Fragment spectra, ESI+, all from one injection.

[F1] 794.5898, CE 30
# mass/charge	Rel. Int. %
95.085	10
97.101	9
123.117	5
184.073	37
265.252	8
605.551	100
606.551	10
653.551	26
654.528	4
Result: Composition C42H85NO10P+; not identified further. Class: Glycerophospholipids. Retention time: 13.3 min.
Peak formulas, by exact mass: 95.085 = C7H11+; 97.101 = C7H13+; 123.117 = C9H15+; 184.073 = C5H15NO4P+; 265.252 = C18H33O+; 654.528 = C38H72NO7+ (loss of C4H13O3P)

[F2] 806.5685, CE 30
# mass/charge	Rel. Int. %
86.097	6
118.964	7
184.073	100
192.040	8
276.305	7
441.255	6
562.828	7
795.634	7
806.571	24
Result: Composition C44H82NNaO8P+; not identified further. Class: Glycerophospholipids. This ion alone may not settle the call. Retention time: 13.5 min.
Peak formulas, by exact mass: 86.097 = C5H12N+; 192.040 = C4H12NNaO4P+; 806.571 = precursor

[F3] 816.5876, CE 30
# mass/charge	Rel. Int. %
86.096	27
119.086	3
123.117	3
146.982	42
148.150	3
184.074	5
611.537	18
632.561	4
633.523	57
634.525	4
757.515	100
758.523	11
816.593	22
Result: Likely formula C46H84NO7P ([M+Na]+, ion C46H84NNaO7P+). Class: Glycerophospholipids. Retention time: 13.4 min.
Peak formulas, by exact mass: 86.096 = C5H12N+; 146.982 = C2H5NaO4P+; 633.523 = C43H69O3+ (loss of C3H15NNaO4P); 757.515 = C43H75NaO7P+ (loss of C3H9N); 758.523 = C43H76NaO7P+•; 816.593 = precursor

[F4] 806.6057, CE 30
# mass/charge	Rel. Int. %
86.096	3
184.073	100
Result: Composition C47H85NO7P+; not identified further. Class: Glycerophospholipids. Retention time: 12.7 min.
Peak formulas, by exact mass: 184.073 = C5H15NO4P+

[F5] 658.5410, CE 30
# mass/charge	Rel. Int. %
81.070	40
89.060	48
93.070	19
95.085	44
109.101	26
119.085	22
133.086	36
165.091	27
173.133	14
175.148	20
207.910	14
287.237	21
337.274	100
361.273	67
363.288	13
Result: Likely formula C41H68O5 ([M+NH4]+, ion C41H72NO5+). Class: Glycerolipids. Retention time: 13.6 min.
Peak formulas, by exact mass: 81.070 = C6H9+; 93.070 = C7H9+; 95.085 = C7H11+; 109.101 = C8H13+; 119.085 = C9H11+; 165.091 = C10H13O2+; 173.133 = C13H17+; 175.148 = C13H19+; 287.237 = C20H31O+; 337.274 = C21H37O3+; 361.273 = C23H37O3+; 363.288 = C23H39O3+

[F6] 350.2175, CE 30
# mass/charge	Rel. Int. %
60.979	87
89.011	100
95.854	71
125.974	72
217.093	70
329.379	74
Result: Unknown. Retention time: 13.6 min.

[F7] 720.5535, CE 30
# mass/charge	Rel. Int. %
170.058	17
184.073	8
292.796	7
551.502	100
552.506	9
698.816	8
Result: Likely formula C39H78NO8P ([M+H]+, ion C39H79NO8P+). Class: Glycerophospholipids. Retention time: 12.6 min.
Peak formulas, by exact mass: 170.058 = C4H13NO4P+; 184.073 = C5H15NO4P+; 551.502 = C35H67O4+ (loss of C4H12NO4P)
Ranked candidates for C39H78NO8P [M+H]+: CCCCCCCCCCCCCCCCCC(=O)OC(COC(=O)CCCCCCCCCCCCC)COP(=O)(O)OCCN(C)C, p=0.12; Pe-nme2(18:0/14:0), CCCCCCCCCCCCCCCCCC(=O)OCC(COP(=O)(O)OCCN(C)C)OC(=O)CCCCCCCCCCCCC, p=0.09; PE-NMe2(16:0/16:0), CCCCCCCCCCCCCCCC(=O)OCC(COP(=O)(O)OCCN(C)C)OC(=O)CCCCCCCCCCCCCCC, p=0.08; not listed, p=0.71

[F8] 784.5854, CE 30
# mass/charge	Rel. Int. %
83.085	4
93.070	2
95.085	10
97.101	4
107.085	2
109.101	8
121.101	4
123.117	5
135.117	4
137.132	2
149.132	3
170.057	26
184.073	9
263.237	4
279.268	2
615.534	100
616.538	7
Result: Likely formula C44H82NO8P ([M+H]+, ion C44H83NO8P+). Class: Glycerophospholipids. Retention time: 13.5 min.
Peak formulas, by exact mass: 95.085 = C7H11+; 97.101 = C7H13+; 109.101 = C8H13+; 123.117 = C9H15+; 170.057 = C4H13NO4P+; 184.073 = C5H15NO4P+; 615.534 = C40H71O4+ (loss of C4H12NO4P)
Ranked candidates for C44H82NO8P [M+H]+: CCCCCC=CCC=CCCCCCCCC(=O)OCC(COP(=O)(O)OCCN(C)C)OC(=O)CCCCCCCCC=CCCCCCCCC (in silico), p=0.10; not listed, p=0.90

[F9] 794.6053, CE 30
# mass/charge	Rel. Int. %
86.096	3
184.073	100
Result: Likely formula C46H84NO7P ([M+H]+, ion C46H85NO7P+). Class: Glycerophospholipids. Retention time: 13.5 min.
Peak formulas, by exact mass: 184.073 = C5H15NO4P+

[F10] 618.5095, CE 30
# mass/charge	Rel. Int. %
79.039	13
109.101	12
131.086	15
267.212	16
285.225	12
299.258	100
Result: Best ion formula, uncertain: C38H68NO5+. Retention time: 12.5 min.
Peak formulas, by exact mass: 79.039 = C2H7O3+; 109.101 = C8H13+; 131.086 = C10H11+; 299.258 = C18H35O3+

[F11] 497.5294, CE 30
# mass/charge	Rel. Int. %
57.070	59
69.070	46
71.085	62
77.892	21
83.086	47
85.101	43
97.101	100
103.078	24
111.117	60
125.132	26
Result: Best ion formula, uncertain: C33H69O2+. Retention time: 12.9 min.
Peak formulas, by exact mass: 57.070 = C4H9+; 69.070 = C5H9+; 71.085 = C5H11+; 83.086 = C6H11+; 85.101 = C6H13+; 97.101 = C7H13+; 111.117 = C8H15+; 125.132 = C9H17+
Ranked candidates for C33H68O2 [M+H]+: tritriacontane-1,33-diol, OCCCCCCCCCCCCCCCCCCCCCCCCCCCCCCCCCO, p=0.09; CCCCCCCCCCCCCCCC(O)CCCCCCCCCCCCCCCCCO (in silico), p=0.05; not listed, p=0.86

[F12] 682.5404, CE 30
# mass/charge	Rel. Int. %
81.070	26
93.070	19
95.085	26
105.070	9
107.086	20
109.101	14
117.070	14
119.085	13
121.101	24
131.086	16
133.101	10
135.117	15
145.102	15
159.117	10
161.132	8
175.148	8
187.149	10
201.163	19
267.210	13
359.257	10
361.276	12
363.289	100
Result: Best ion formula, uncertain: C43H72NO5+. Retention time: 13.1 min.
Peak formulas, by exact mass: 81.070 = C6H9+; 93.070 = C7H9+; 95.085 = C7H11+; 105.070 = C8H9+; 107.086 = C8H11+; 109.101 = C8H13+; 117.070 = C9H9+; 119.085 = C9H11+; 121.101 = C9H13+; 131.086 = C10H11+; 133.101 = C10H13+; 135.117 = C10H15+; 145.102 = C11H13+; 159.117 = C12H15+; 161.132 = C12H17+; 175.148 = C13H19+; 187.149 = C14H19+; 201.163 = C15H21+; 267.210 = C20H27+; 359.257 = C23H35O3+; 361.276 = C26H35N+•; 363.289 = C23H39O3+

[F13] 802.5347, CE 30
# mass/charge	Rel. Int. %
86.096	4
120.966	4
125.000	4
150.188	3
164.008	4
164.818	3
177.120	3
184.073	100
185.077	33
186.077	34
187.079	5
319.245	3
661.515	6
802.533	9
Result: Composition C44H78NNaO8P+; not identified further. Class: Glycerophospholipids. This ion alone may not settle the call. Retention time: 12.9 min.
Peak formulas, by exact mass: 86.096 = C5H12N+; 661.515 = C42H70NaO4+ (loss of C2H8NO4P); 802.533 = precursor

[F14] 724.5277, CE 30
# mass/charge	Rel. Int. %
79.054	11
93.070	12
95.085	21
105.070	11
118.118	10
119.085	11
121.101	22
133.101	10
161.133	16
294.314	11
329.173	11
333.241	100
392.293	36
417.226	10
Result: Composition C41H75NO7P+; not identified further. Class: Glycerophospholipids. Retention time: 12.9 min.
Peak formulas, by exact mass: 79.054 = C6H7+; 93.070 = C7H9+; 95.085 = C7H11+; 105.070 = C8H9+; 119.085 = C9H11+; 121.101 = C9H13+; 133.101 = C10H13+; 161.133 = C12H17+; 294.314 = C20H40N+; 329.173 = C13H30O7P+; 333.241 = C21H33O3+; 392.293 = C27H38NO+

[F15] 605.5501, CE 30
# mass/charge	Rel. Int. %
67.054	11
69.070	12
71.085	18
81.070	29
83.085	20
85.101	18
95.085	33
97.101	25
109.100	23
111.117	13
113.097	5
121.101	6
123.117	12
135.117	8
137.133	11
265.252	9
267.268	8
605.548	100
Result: Composition C39H73O4+; not identified further. Class: Glycerolipids. Retention time: 13.2 min.
Peak formulas, by exact mass: 67.054 = C5H7+; 69.070 = C5H9+; 71.085 = C5H11+; 81.070 = C6H9+; 83.085 = C6H11+; 85.101 = C6H13+; 95.085 = C7H11+; 97.101 = C7H13+; 109.100 = C8H13+; 111.117 = C8H15+; 121.101 = C9H13+; 123.117 = C9H15+; 135.117 = C10H15+; 137.133 = C10H17+; 265.252 = C18H33O+; 267.268 = C18H35O+; 605.548 = precursor

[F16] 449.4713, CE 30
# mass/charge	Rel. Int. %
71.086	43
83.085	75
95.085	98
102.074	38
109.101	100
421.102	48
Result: Precursor ion composition C31H61O+; no structure assigned. Retention time: 13.2 min.
Peak formulas, by exact mass: 71.086 = C5H11+; 83.085 = C6H11+; 95.085 = C7H11+; 109.101 = C8H13+

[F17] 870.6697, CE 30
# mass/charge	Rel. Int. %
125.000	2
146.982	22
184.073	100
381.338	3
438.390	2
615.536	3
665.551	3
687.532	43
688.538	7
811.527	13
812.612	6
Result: No confident match or formula. Retention time: 13.6 min.

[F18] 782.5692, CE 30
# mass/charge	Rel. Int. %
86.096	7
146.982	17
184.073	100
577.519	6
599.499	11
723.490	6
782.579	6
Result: Composition C42H82NNaO8P+; not identified further. Class: Glycerophospholipids. Retention time: 13.0 min.
Peak formulas, by exact mass: 86.096 = C5H12N+; 146.982 = C2H5NaO4P+; 577.519 = C37H69O4+; 599.499 = C37H68NaO4+ (loss of C5H14NO4P)

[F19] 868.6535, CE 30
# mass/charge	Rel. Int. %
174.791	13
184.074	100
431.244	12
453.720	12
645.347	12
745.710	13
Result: Unknown. Retention time: 13.6 min.

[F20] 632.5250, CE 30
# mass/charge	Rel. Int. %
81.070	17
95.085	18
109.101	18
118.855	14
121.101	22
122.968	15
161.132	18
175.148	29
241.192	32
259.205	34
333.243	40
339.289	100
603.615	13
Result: Best ion formula, uncertain: C39H70NO5+. Retention time: 13.5 min.
Peak formulas, by exact mass: 81.070 = C6H9+; 95.085 = C7H11+; 109.101 = C8H13+; 121.101 = C9H13+; 161.132 = C12H17+; 175.148 = C13H19+; 259.205 = C18H27O+; 339.289 = C21H39O3+

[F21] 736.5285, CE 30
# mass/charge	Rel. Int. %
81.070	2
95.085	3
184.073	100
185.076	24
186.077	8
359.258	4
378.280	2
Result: Lipid: PC O-34:6 (C42H74NO7P, [M+H]+). Sum composition; the individual chains are not resolved. Retention time: 12.6 min.
Peak formulas, by exact mass: 184.073 = C5H15NO4P+; 359.258 = C23H35O3+

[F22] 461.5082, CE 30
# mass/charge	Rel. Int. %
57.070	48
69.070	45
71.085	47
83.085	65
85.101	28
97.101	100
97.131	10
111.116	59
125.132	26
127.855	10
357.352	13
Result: The ion is best explained as C33H65+. Retention time: 12.9 min.
Peak formulas, by exact mass: 57.070 = C4H9+; 69.070 = C5H9+; 71.085 = C5H11+; 83.085 = C6H11+; 85.101 = C6H13+; 97.101 = C7H13+; 111.116 = C8H15+; 125.132 = C9H17+

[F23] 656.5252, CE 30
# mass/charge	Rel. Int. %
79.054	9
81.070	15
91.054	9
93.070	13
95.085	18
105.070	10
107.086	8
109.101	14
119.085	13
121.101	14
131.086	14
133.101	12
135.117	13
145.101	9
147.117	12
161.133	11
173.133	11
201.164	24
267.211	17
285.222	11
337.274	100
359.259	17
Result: Level 3: DG 18:2_20:5 | C41H66O5 | [M+NH4]+. Retention time: 12.5 min.
Peak formulas, by exact mass: 79.054 = C6H7+; 81.070 = C6H9+; 91.054 = C7H7+; 93.070 = C7H9+; 95.085 = C7H11+; 105.070 = C8H9+; 107.086 = C8H11+; 109.101 = C8H13+; 119.085 = C9H11+; 121.101 = C9H13+; 131.086 = C10H11+; 133.101 = C10H13+; 135.117 = C10H15+; 145.101 = C11H13+; 147.117 = C11H15+; 173.133 = C13H17+; 201.164 = C15H21+; 267.211 = C20H27+; 337.274 = C21H37O3+; 359.259 = C26H33N+•

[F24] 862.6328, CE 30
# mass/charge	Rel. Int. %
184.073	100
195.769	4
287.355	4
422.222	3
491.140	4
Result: [M+H]+ of PC 42:6, C50H88NO8P (rule-based lipid annotation). Retention time: 13.0 min.
Peak formulas, by exact mass: 184.073 = C5H15NO4P+

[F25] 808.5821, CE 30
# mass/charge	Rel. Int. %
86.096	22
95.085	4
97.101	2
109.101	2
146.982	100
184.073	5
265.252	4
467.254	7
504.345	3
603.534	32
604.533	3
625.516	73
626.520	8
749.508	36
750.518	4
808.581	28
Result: Composition C44H84NNaO8P+; not identified further. Class: Glycerophospholipids. Retention time: 13.3 min.
Peak formulas, by exact mass: 86.096 = C5H12N+; 146.982 = C2H5NaO4P+; 603.534 = C39H71O4+; 749.508 = C41H75NaO8P+ (loss of C3H9N); 808.581 = precursor

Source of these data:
Source: Caenorhabditis elegans
Acquired on: Thermo Orbitrap ID-X Tribrid
This injection: time: day 1 adult; material: whole worms (day 1 adults); genotype: wild type; method: positive mode lipidomics, C18; medium: NGM plates with OP50, 51 mM NaCl; sample source: C.Elegans tissue
Study: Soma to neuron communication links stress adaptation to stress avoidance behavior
